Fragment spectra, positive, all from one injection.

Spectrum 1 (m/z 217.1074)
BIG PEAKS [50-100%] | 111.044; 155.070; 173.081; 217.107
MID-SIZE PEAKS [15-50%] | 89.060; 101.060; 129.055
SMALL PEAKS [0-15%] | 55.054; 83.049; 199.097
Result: Composition C10H17O5+; not identified further. Confidence 0.99. Observed at 76 s.
Annotated peaks: 55.054: C4H7+ | 83.049: C5H7O+ | 89.060: C4H9O2+ | 101.060: C5H9O2+ | 111.044: C6H7O2+ | 129.055: C6H9O3+ | 155.070: C8H11O3+ | 173.081: C8H13O4+ | 199.097: C10H15O4+ | 217.107: precursor

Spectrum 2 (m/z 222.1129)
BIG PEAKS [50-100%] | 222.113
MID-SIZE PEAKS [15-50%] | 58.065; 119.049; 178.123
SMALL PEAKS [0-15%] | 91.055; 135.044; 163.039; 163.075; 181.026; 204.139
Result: Composition C12H16NO3+; not identified further. Confidence 1.00. Observed at 85 s.
Annotated peaks: 58.065: C3H8N+ | 91.055: C7H7+ | 119.049: C8H7O+ | 135.044: C8H7O2+ | 163.039: C9H7O3+ | 163.075: C10H11O2+ | 178.123: C11H16NO+ | 222.113: precursor

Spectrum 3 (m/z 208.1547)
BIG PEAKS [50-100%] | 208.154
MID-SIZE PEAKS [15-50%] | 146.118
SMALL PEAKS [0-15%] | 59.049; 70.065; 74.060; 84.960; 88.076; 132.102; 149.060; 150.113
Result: Composition C9H22NO4+; not identified further. Confidence 0.93. Observed at 88 s.
Annotated peaks: 59.049: C3H7O+ | 70.065: C4H8N+ | 74.060: C3H8NO+ | 88.076: C4H10NO+ | 132.102: C6H14NO2+ | 146.118: C7H16NO2+ | 150.113: C6H16NO3+ | 208.154: precursor

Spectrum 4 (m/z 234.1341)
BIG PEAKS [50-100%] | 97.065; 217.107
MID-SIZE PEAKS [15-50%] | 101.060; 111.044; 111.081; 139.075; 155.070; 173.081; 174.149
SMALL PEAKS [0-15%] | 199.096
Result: Composition C10H20NO5+; not identified further. Confidence 1.00. Observed at 108 s.
Annotated peaks: 97.065: C6H9O+ | 101.060: C5H9O2+ | 111.044: C6H7O2+ | 111.081: C7H11O+ | 139.075: C8H11O2+ | 155.070: C8H11O3+ | 173.081: C8H13O4+ | 199.096: C10H15O4+ | 217.107: C10H17O5+

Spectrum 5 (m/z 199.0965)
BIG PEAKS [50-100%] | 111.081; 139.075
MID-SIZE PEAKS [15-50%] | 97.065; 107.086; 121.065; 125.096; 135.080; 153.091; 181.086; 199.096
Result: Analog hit: Hydroxyphenyllactic acid | O=C(O)C(O)Cc1ccc(O)cc1 | [M+H]+ | delta +16.0313 | +CH4. Ion C10H15O4+, neutral C10H14O4. Treat the relationship as a lead only. Observed at 138 s.
Annotated peaks: 97.065: C6H9O+ | 107.086: C8H11+ | 111.081: C7H11O+ | 121.065: C8H9O+ | 125.096: C8H13O+ | 135.080: C9H11O+ | 139.075: C8H11O2+ | 153.091: C9H13O2+ | 181.086: C10H13O3+ | 199.096: precursor

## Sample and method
Species named by the depositors: Cyanobacteria
Instrument: Q Exactive
Study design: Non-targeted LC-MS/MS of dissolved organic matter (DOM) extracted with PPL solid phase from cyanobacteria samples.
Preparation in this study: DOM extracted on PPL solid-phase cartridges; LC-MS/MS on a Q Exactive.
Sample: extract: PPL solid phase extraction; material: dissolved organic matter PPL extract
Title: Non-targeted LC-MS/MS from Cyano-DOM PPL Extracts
